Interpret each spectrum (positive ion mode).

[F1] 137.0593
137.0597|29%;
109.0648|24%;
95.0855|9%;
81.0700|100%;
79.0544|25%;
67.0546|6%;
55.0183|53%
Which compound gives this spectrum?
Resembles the [M+H]+ spectrum of 4-Methylcatechol (Cc1ccc(O)c(O)c1, m/z 125.0597); the precursor differs by +C. So [M+H]+ of C8H8O2. The link is tentative. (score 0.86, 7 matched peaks). Retention 350 s.
Peaks: 55.0183 = C3H3O+; 67.0546 = C5H7+; 79.0544 = C6H7+; 81.0700 = C6H9+; 109.0648 = C7H9O+; 137.0597 = C8H9O2+ precursor

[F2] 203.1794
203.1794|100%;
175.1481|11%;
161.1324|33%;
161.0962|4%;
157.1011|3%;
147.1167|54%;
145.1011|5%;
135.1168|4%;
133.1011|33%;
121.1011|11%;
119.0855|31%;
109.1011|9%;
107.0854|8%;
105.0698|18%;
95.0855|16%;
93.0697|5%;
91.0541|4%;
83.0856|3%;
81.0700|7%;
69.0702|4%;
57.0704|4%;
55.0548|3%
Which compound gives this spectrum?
Composition C15H23+; not identified further. (p = 1.00). Retention 351 s.
Peaks: 55.0548 = C4H7+; 57.0704 = C4H9+; 69.0702 = C5H9+; 81.0700 = C6H9+; 83.0856 = C6H11+; 91.0541 = C7H7+; 93.0697 = C7H9+; 95.0855 = C7H11+; 105.0698 = C8H9+; 107.0854 = C8H11+; 109.1011 = C8H13+; 119.0855 = C9H11+; 133.1011 = C10H13+; 135.1168 = C10H15+; 145.1011 = C11H13+; 147.1167 = C11H15+; 161.1324 = C12H17+; 175.1481 = C13H19+; 203.1794 = C15H23+ precursor

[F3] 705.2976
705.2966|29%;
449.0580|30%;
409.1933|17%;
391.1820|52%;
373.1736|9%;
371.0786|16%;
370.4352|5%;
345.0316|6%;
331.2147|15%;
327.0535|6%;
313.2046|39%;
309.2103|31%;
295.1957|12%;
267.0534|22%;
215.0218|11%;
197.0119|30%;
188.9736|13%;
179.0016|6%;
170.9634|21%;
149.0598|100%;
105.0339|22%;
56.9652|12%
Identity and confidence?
Unknown. Retention 352 s.

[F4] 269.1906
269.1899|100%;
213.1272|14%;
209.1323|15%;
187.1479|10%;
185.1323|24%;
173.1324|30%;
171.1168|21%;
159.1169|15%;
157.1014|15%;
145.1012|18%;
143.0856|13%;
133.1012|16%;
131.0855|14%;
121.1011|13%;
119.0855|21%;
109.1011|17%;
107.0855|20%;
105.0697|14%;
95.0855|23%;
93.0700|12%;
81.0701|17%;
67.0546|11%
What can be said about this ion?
Composition C19H25O+; not identified further. (p = 1.00). Retention 353 s.
Peaks: 67.0546 = C5H7+; 81.0701 = C6H9+; 93.0700 = C7H9+; 95.0855 = C7H11+; 105.0697 = C8H9+; 107.0855 = C8H11+; 109.1011 = C8H13+; 119.0855 = C9H11+; 131.0855 = C10H11+; 133.1012 = C10H13+; 143.0856 = C11H11+; 145.1012 = C11H13+; 157.1014 = C12H13+; 159.1169 = C12H15+; 171.1168 = C13H15+; 173.1324 = C13H17+; 185.1323 = C14H17+; 187.1479 = C14H19+; 209.1323 = C16H17+; 213.1272 = C15H17O+; 269.1899 = C19H25O+ precursor

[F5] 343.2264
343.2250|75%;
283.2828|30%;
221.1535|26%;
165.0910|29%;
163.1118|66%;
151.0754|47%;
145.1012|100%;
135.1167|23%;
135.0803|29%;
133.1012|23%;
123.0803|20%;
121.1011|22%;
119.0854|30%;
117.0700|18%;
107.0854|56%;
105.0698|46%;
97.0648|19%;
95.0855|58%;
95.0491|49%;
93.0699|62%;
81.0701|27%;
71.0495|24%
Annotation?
Composition C22H31O3+; not identified further. (p = 1.00). Retention 355 s.
Peaks: 71.0495 = C4H7O+; 81.0701 = C6H9+; 93.0699 = C7H9+; 95.0491 = C6H7O+; 95.0855 = C7H11+; 97.0648 = C6H9O+; 105.0698 = C8H9+; 107.0854 = C8H11+; 117.0700 = C9H9+; 119.0854 = C9H11+; 123.0803 = C8H11O+; 133.1012 = C10H13+; 135.0803 = C9H11O+; 135.1167 = C10H15+; 145.1012 = C11H13+; 151.0754 = C9H11O2+; 163.1118 = C11H15O+; 165.0910 = C10H13O2+; 221.1535 = C14H21O2+; 343.2250 = C22H31O3+ precursor

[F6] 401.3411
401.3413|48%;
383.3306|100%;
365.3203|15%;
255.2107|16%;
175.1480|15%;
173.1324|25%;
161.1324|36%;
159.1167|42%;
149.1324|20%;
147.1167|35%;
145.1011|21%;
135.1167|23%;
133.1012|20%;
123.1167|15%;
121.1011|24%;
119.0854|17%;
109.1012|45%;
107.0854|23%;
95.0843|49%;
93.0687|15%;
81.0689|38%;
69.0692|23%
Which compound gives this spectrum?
Composition C27H45O2+; not identified further. Likely class: Steroids and steroid derivatives. (p = 1.00). Retention 355 s.
Chance of each structure: cholest-5-ene-3beta,7alpha,26-triol, CC(CO)CCCC(C)C1CCC2C3C(O)C=C4CC(O)CCC4(C)C3CCC12C as [M+H-H2O]+ 0.25; CC(CO)CCCC(C)C1CCC2C3C(O)CC4C(O)C(O)CCC4(C)C3CCC12C as [M+H-2H2O]+ 0.14; Cholestane-3,5,6,26-tetrol, CC(CO)CCCC(C)C1CCC2C3CC(O)C4(O)CC(O)CCC4(C)C3CCC12C as [M+H-2H2O]+ 0.14; cholesta-5,7-dien-3beta,25-diol, CC(CCCC(C)(C)O)C1CCC2C3=CC=C4CC(O)CCC4(C)C3CCC21C as [M+H]+ 0.08; CC(CO)CCCC(C)C1CCC2C3C(O)C(O)C4CC(O)CCC4(C)C3CCC12C as [M+H-2H2O]+ 0.05; not listed 0.34
Peaks: 69.0692 = C5H9+; 81.0689 = C6H9+; 107.0854 = C8H11+; 109.1012 = C8H13+; 119.0854 = C9H11+; 123.1167 = C9H15+; 133.1012 = C10H13+; 135.1167 = C10H15+; 145.1011 = C11H13+; 147.1167 = C11H15+; 149.1324 = C11H17+; 159.1167 = C12H15+; 161.1324 = C12H17+; 173.1324 = C13H17+; 175.1480 = C13H19+; 255.2107 = C19H27+; 365.3203 = C27H41+; 383.3306 = C27H43O+; 401.3413 = C27H45O2+ precursor

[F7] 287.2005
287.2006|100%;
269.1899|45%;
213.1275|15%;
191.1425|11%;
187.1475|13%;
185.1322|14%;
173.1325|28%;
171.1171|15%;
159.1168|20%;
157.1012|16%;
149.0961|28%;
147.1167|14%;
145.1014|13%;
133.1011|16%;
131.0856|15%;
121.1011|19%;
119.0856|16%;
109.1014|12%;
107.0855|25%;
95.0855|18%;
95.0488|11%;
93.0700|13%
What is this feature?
Composition C19H27O2+; not identified further. (p = 0.99). Retention 356 s.
Peaks: 93.0700 = C7H9+; 95.0488 = C6H7O+; 95.0855 = C7H11+; 107.0855 = C8H11+; 109.1014 = C8H13+; 119.0856 = C9H11+; 131.0856 = C10H11+; 133.1011 = C10H13+; 145.1014 = C11H13+; 147.1167 = C11H15+; 149.0961 = C10H13O+; 157.1012 = C12H13+; 159.1168 = C12H15+; 171.1171 = C13H15+; 173.1325 = C13H17+; 185.1322 = C14H17+; 187.1475 = C14H19+; 191.1425 = C13H19O+; 213.1275 = C15H17O+; 269.1899 = C19H25O+; 287.2006 = C19H27O2+ precursor

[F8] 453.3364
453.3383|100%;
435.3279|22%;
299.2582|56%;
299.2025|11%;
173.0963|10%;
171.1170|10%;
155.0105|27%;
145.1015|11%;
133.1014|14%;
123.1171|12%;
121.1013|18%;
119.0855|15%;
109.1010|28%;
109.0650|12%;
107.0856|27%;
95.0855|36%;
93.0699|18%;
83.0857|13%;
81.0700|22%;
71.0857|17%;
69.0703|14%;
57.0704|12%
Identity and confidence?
Composition C30H45O3+; not identified further. (p = 0.93). Retention 357 s.
Peaks: 57.0704 = C4H9+; 69.0703 = C5H9+; 71.0857 = C5H11+; 81.0700 = C6H9+; 83.0857 = C6H11+; 93.0699 = C7H9+; 95.0855 = C7H11+; 107.0856 = C8H11+; 109.0650 = C7H9O+; 109.1010 = C8H13+; 119.0855 = C9H11+; 123.1171 = C9H15+; 133.1014 = C10H13+; 145.1015 = C11H13+; 171.1170 = C13H15+; 173.0963 = C12H13O+; 299.2582 = C18H35O3+; 453.3383 = C30H45O3+ precursor

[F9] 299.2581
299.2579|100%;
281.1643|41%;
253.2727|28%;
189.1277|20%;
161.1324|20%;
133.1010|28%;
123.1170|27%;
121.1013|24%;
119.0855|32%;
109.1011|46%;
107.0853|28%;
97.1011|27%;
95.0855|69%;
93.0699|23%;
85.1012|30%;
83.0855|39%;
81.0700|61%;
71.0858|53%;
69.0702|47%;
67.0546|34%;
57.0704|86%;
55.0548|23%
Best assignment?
Composition C18H35O3+; not identified further. Likely class: Fatty Acyls. (p = 1.00). Retention 358 s.
Peaks: 55.0548 = C4H7+; 57.0704 = C4H9+; 67.0546 = C5H7+; 69.0702 = C5H9+; 71.0858 = C5H11+; 81.0700 = C6H9+; 83.0855 = C6H11+; 85.1012 = C6H13+; 93.0699 = C7H9+; 95.0855 = C7H11+; 97.1011 = C7H13+; 107.0853 = C8H11+; 109.1011 = C8H13+; 119.0855 = C9H11+; 123.1170 = C9H15+; 133.1010 = C10H13+; 161.1324 = C12H17+; 299.2579 = C18H35O3+ precursor

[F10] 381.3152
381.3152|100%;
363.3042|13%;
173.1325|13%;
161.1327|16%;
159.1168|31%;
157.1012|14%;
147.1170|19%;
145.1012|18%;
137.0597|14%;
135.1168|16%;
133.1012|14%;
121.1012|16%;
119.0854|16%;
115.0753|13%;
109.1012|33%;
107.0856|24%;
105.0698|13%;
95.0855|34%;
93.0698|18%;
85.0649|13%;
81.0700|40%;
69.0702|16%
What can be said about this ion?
Composition C27H41O+; not identified further. Likely class: Steroids and steroid derivatives. May be an in-source fragment. (p = 1.00). Retention 359 s.
Peaks: 69.0702 = C5H9+; 81.0700 = C6H9+; 85.0649 = C5H9O+; 93.0698 = C7H9+; 95.0855 = C7H11+; 105.0698 = C8H9+; 107.0856 = C8H11+; 109.1012 = C8H13+; 119.0854 = C9H11+; 133.1012 = C10H13+; 135.1168 = C10H15+; 145.1012 = C11H13+; 147.1170 = C11H15+; 157.1012 = C12H13+; 159.1168 = C12H15+; 161.1327 = C12H17+; 173.1325 = C13H17+; 363.3042 = C27H39+; 381.3152 = C27H41O+ precursor

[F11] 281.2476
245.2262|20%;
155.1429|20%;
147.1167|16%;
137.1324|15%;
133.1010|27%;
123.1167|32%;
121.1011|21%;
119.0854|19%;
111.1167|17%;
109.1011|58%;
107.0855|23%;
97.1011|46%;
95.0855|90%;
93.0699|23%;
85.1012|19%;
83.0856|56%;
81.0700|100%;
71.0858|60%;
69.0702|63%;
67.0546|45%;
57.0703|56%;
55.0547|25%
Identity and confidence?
Composition C18H33O2+; not identified further. Likely class: Fatty Acyls. (p = 1.00). Retention 360 s.
Peaks: 55.0547 = C4H7+; 57.0703 = C4H9+; 67.0546 = C5H7+; 69.0702 = C5H9+; 71.0858 = C5H11+; 81.0700 = C6H9+; 83.0856 = C6H11+; 85.1012 = C6H13+; 93.0699 = C7H9+; 95.0855 = C7H11+; 97.1011 = C7H13+; 107.0855 = C8H11+; 109.1011 = C8H13+; 111.1167 = C8H15+; 119.0854 = C9H11+; 123.1167 = C9H15+; 133.1010 = C10H13+; 137.1324 = C10H17+; 147.1167 = C11H15+; 155.1429 = C10H19O+; 245.2262 = C18H29+

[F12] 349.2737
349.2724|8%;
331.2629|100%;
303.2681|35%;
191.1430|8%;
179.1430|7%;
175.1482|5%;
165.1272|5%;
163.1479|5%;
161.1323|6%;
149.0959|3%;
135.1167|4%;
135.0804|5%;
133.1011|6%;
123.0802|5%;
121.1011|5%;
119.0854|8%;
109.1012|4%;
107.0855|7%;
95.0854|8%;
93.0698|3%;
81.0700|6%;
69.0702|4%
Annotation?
Composition C22H37O3+; not identified further. (p = 1.00). Retention 360 s.
Chance of each structure for C22H36O3 [M+H]+: CC=Cc1oc(CCCCCCCCCCCCC(=O)O)c(C)c1C (in silico) 0.06; CCCC=Cc1oc(CCCCCCCCCCC(=O)O)c(C)c1C 0.06; not listed 0.88
Peaks: 69.0702 = C5H9+; 81.0700 = C6H9+; 95.0854 = C7H11+; 107.0855 = C8H11+; 109.1012 = C8H13+; 119.0854 = C9H11+; 123.0802 = C8H11O+; 133.1011 = C10H13+; 135.0804 = C9H11O+; 135.1167 = C10H15+; 161.1323 = C12H17+; 163.1479 = C12H19+; 165.1272 = C11H17O+; 175.1482 = C13H19+; 179.1430 = C12H19O+; 191.1430 = C13H19O+; 303.2681 = C21H35O+; 331.2629 = C22H35O2+; 349.2724 = C22H37O3+ precursor

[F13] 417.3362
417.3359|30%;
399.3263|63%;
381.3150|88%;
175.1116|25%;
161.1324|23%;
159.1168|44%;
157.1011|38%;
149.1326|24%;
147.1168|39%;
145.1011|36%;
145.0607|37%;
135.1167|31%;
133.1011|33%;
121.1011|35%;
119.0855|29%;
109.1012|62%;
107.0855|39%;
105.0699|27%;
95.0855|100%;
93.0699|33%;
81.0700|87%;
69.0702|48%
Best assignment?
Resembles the [M+H-H2O]+ spectrum of cholestan-6-oxo-3,5-diol (LMST01010126) (CC(C)CCCC(C)C1CCC2C3CC(=O)C4(O)CC(O)CCC4(C)C3CCC12C, m/z 401.3414); the precursor differs by +O. Ion formula C27H45O3+. Most simply an extra oxygen (hydroxylated or oxidized form), position undetermined. Treat the relationship as a lead only. Retention 360 s.
Peaks: 69.0702 = C5H9+; 81.0700 = C6H9+; 93.0699 = C7H9+; 95.0855 = C7H11+; 105.0699 = C8H9+; 107.0855 = C8H11+; 109.1012 = C8H13+; 119.0855 = C9H11+; 133.1011 = C10H13+; 135.1167 = C10H15+; 145.1011 = C11H13+; 147.1168 = C11H15+; 149.1326 = C11H17+; 157.1011 = C12H13+; 159.1168 = C12H15+; 161.1324 = C12H17+; 175.1116 = C12H15O+; 381.3150 = C27H41O+; 399.3263 = C27H43O2+; 417.3359 = C27H45O3+ precursor

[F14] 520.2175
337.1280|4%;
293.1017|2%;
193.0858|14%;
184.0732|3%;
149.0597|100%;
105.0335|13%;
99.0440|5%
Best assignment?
C26H34NO10+; most likely C26H30O10 as [M+NH4]+. No structure assigned. Likely class: Benzene and substituted derivatives. (p = 0.97). Retention 361 s.
Chance of each structure for C26H30O10 [M+NH4]+: O=C(CCC(=O)OCCOCCOC(=O)c1ccccc1)OCCOCCOC(=O)c1ccccc1 (in silico) 0.23; not listed 0.77
Peaks: 99.0440 = C5H7O2+; 105.0335 = C7H5O+; 149.0597 = C9H9O2+; 193.0858 = C11H13O3+; 337.1280 = C17H21O7+

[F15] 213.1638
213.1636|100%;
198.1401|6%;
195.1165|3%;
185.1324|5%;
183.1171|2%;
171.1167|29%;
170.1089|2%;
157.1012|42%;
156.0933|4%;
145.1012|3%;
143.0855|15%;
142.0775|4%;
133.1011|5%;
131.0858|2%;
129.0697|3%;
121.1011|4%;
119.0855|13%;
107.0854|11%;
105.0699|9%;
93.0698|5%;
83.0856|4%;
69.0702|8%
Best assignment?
Composition C16H21+; not identified further. (p = 1.00). Retention 363 s.
Peaks: 69.0702 = C5H9+; 83.0856 = C6H11+; 93.0698 = C7H9+; 105.0699 = C8H9+; 107.0854 = C8H11+; 119.0855 = C9H11+; 129.0697 = C10H9+; 131.0858 = C10H11+; 133.1011 = C10H13+; 143.0855 = C11H11+; 145.1012 = C11H13+; 157.1012 = C12H13+; 171.1167 = C13H15+; 183.1171 = C14H15+; 185.1324 = C14H17+; 198.1401 = C15H18+•; 213.1636 = C16H21+ precursor

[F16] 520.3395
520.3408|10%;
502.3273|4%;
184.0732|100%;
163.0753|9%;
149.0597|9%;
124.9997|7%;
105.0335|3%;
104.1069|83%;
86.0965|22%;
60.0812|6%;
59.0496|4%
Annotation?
Fragments are those of a lysophosphatidylcholine. Mass fits LPC 18:2, C26H50NO7P, as [M+H]+. The chain is known only by its carbons and double bonds. Retention 364 s.
Peaks: 60.0812 = C3H10N+; 86.0965 = C5H12N+; 104.1069 = C5H14NO+; 124.9997 = C2H6O4P+; 149.0597 = C9H9O2+; 163.0753 = C10H11O2+; 184.0732 = C5H15NO4P+; 520.3408 = C26H51NO7P+ precursor

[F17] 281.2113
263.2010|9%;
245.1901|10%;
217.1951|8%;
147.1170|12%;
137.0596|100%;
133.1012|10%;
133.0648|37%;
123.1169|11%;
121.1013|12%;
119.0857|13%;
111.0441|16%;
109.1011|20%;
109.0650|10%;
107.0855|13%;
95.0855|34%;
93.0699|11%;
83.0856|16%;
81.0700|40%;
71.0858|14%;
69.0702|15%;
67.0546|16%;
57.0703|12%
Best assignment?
Composition C17H29O3+; not identified further. (p = 0.99). Retention 365 s.
Peaks: 57.0703 = C4H9+; 67.0546 = C5H7+; 69.0702 = C5H9+; 71.0858 = C5H11+; 81.0700 = C6H9+; 83.0856 = C6H11+; 93.0699 = C7H9+; 95.0855 = C7H11+; 107.0855 = C8H11+; 109.0650 = C7H9O+; 109.1011 = C8H13+; 111.0441 = C6H7O2+; 119.0857 = C9H11+; 123.1169 = C9H15+; 133.0648 = C9H9O+; 133.1012 = C10H13+; 137.0596 = C8H9O2+; 147.1170 = C11H15+; 217.1951 = C16H25+; 245.1901 = C17H25O+; 263.2010 = C17H27O2+

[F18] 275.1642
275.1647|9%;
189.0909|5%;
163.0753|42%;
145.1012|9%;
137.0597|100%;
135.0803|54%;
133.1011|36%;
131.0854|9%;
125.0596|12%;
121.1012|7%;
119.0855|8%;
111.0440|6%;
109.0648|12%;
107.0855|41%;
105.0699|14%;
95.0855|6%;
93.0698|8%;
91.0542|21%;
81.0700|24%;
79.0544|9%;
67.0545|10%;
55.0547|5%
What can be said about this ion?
Composition C17H23O3+; not identified further. (p = 1.00). Retention 365 s.
Peaks: 55.0547 = C4H7+; 67.0545 = C5H7+; 79.0544 = C6H7+; 81.0700 = C6H9+; 91.0542 = C7H7+; 93.0698 = C7H9+; 95.0855 = C7H11+; 105.0699 = C8H9+; 107.0855 = C8H11+; 109.0648 = C7H9O+; 111.0440 = C6H7O2+; 119.0855 = C9H11+; 125.0596 = C7H9O2+; 131.0854 = C10H11+; 133.1011 = C10H13+; 135.0803 = C9H11O+; 137.0597 = C8H9O2+; 145.1012 = C11H13+; 163.0753 = C10H11O2+; 189.0909 = C12H13O2+; 275.1647 = C17H23O3+ precursor

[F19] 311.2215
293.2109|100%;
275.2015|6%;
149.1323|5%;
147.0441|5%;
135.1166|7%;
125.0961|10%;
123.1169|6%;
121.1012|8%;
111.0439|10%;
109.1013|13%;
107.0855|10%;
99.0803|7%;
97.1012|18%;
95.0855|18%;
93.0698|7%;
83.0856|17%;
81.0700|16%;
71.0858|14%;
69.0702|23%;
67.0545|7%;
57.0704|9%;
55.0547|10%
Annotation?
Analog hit: FA 18:2;O | [M+H]+ | delta +13.9793 | +O -H2. That gives C18H30O4 ([M+H]+). Reads as CH2 oxidized to a carbonyl. The link is tentative. Retention 366 s.
Peaks: 55.0547 = C4H7+; 57.0704 = C4H9+; 67.0545 = C5H7+; 69.0702 = C5H9+; 71.0858 = C5H11+; 81.0700 = C6H9+; 83.0856 = C6H11+; 93.0698 = C7H9+; 95.0855 = C7H11+; 97.1012 = C7H13+; 99.0803 = C6H11O+; 107.0855 = C8H11+; 109.1013 = C8H13+; 111.0439 = C6H7O2+; 123.1169 = C9H15+; 125.0961 = C8H13O+; 135.1166 = C10H15+; 149.1323 = C11H17+; 293.2109 = C18H29O3+

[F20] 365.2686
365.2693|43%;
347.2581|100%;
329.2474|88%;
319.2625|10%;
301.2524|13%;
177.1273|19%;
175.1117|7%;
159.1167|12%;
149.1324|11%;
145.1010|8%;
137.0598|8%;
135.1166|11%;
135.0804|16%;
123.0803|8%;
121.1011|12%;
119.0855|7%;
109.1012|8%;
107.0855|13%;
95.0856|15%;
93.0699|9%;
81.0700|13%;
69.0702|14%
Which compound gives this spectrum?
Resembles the [M+H-H2O]+ spectrum of FA 18:2;O3 (m/z 311.2217); the precursor differs by +C4H6. Ion formula C22H37O4+. Treat the relationship as a lead only. Retention 367 s.
Peaks: 69.0702 = C5H9+; 81.0700 = C6H9+; 93.0699 = C7H9+; 95.0856 = C7H11+; 107.0855 = C8H11+; 109.1012 = C8H13+; 119.0855 = C9H11+; 123.0803 = C8H11O+; 135.0804 = C9H11O+; 135.1166 = C10H15+; 145.1010 = C11H13+; 149.1324 = C11H17+; 159.1167 = C12H15+; 177.1273 = C12H17O+; 329.2474 = C22H33O2+; 347.2581 = C22H35O3+; 365.2693 = C22H37O4+ precursor

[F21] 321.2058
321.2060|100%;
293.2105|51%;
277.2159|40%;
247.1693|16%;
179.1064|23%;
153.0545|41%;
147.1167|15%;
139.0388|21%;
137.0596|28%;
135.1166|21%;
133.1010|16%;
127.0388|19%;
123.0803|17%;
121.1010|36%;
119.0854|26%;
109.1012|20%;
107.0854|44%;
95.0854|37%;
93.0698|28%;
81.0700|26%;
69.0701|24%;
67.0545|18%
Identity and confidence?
Composition C19H29O4+; not identified further. (p = 0.99). Retention 367 s.
Peaks: 67.0545 = C5H7+; 69.0701 = C5H9+; 81.0700 = C6H9+; 93.0698 = C7H9+; 95.0854 = C7H11+; 107.0854 = C8H11+; 109.1012 = C8H13+; 119.0854 = C9H11+; 123.0803 = C8H11O+; 127.0388 = C6H7O3+; 133.1010 = C10H13+; 135.1166 = C10H15+; 137.0596 = C8H9O2+; 139.0388 = C7H7O3+; 147.1167 = C11H15+; 153.0545 = C8H9O3+; 179.1064 = C11H15O2+; 247.1693 = C16H23O2+; 277.2159 = C18H29O2+; 293.2105 = C18H29O3+; 321.2060 = C19H29O4+ precursor

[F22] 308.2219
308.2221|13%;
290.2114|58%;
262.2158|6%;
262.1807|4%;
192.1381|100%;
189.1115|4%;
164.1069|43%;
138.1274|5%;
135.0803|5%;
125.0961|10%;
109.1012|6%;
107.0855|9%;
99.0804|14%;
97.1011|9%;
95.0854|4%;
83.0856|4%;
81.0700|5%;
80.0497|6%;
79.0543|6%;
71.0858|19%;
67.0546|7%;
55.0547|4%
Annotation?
C18H30NO3+; most likely C18H29NO3 as [M+H]+. No structure assigned. (p = 0.94). Retention 367 s.
Peaks: 67.0546 = C5H7+; 71.0858 = C5H11+; 79.0543 = C6H7+; 80.0497 = C5H6N+; 81.0700 = C6H9+; 97.1011 = C7H13+; 99.0804 = C6H11O+; 107.0855 = C8H11+; 109.1012 = C8H13+; 125.0961 = C8H13O+; 135.0803 = C9H11O+; 138.1274 = C9H16N+; 164.1069 = C10H14NO+; 192.1381 = C12H18NO+; 262.2158 = C17H28NO+; 290.2114 = C18H28NO2+; 308.2221 = C18H30NO3+ precursor

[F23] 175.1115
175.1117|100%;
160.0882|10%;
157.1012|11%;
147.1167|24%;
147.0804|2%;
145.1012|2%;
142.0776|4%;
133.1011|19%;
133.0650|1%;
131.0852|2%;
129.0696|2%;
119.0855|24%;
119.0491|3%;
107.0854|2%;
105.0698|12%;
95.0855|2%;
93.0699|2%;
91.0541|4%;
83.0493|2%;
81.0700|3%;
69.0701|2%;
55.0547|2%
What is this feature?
Composition C12H15O+; not identified further. (p = 1.00). Retention 368 s.
Peaks: 55.0547 = C4H7+; 69.0701 = C5H9+; 81.0700 = C6H9+; 83.0493 = C5H7O+; 91.0541 = C7H7+; 93.0699 = C7H9+; 95.0855 = C7H11+; 105.0698 = C8H9+; 107.0854 = C8H11+; 119.0491 = C8H7O+; 119.0855 = C9H11+; 129.0696 = C10H9+; 131.0852 = C10H11+; 133.0650 = C9H9O+; 133.1011 = C10H13+; 142.0776 = C11H10+•; 145.1012 = C11H13+; 147.0804 = C10H11O+; 147.1167 = C11H15+; 157.1012 = C12H13+; 160.0882 = C11H12O+•; 175.1117 = C12H15O+ precursor

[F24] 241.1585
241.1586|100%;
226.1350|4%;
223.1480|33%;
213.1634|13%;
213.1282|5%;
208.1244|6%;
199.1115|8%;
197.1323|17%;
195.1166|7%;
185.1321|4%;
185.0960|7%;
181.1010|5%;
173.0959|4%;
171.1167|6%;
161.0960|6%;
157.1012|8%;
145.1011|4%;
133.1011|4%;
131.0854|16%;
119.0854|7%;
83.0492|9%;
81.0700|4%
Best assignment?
Composition C17H21O+; not identified further. (p = 1.00). Retention 368 s.
Peaks: 81.0700 = C6H9+; 83.0492 = C5H7O+; 119.0854 = C9H11+; 131.0854 = C10H11+; 133.1011 = C10H13+; 145.1011 = C11H13+; 157.1012 = C12H13+; 161.0960 = C11H13O+; 171.1167 = C13H15+; 173.0959 = C12H13O+; 181.1010 = C14H13+; 185.0960 = C13H13O+; 185.1321 = C14H17+; 195.1166 = C15H15+; 197.1323 = C15H17+; 199.1115 = C14H15O+; 208.1244 = C16H16+•; 213.1282 = C15H17O+; 213.1634 = C16H21+; 223.1480 = C17H19+; 226.1350 = C16H18O+•; 241.1586 = C17H21O+ precursor

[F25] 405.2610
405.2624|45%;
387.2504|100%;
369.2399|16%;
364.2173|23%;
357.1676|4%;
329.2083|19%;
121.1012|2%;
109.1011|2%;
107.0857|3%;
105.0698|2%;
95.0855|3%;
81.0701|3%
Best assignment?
C22H38NaO5+; most likely C22H38O5 as [M+Na]+. No structure assigned. Likely class: Fatty Acyls. (p = 0.93). Retention 369 s.
Chance of each structure for C22H38O5 [M+Na]+: CCCCCCC=CC1C(CC=CCCC(O)(O)C(=O)O)CCC1COC 0.07; 15(R)-15-methyl Prostaglandin F2-alpha methyl ester, CCCCCC(C)(O)C=CC1C(O)CC(O)C1CC=CCCCC(=O)OC 0.04; CCCC(C)(C)CCC=CC1CCC(=O)C1CCCCCC(O)(O)C(=O)O 0.04; 16,16-dimethyl Prostaglandin E1, CCCCC(C)(C)C(O)C=CC1C(O)CC(=O)C1CCCCCCC(=O)O 0.03; not listed 0.82
Peaks: 329.2083 = C19H30NaO3+; 387.2504 = C22H36NaO4+; 405.2624 = C22H38NaO5+ precursor

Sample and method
Source given for the study: environmental samples
Mass spectrometer: Q Exactive
Method: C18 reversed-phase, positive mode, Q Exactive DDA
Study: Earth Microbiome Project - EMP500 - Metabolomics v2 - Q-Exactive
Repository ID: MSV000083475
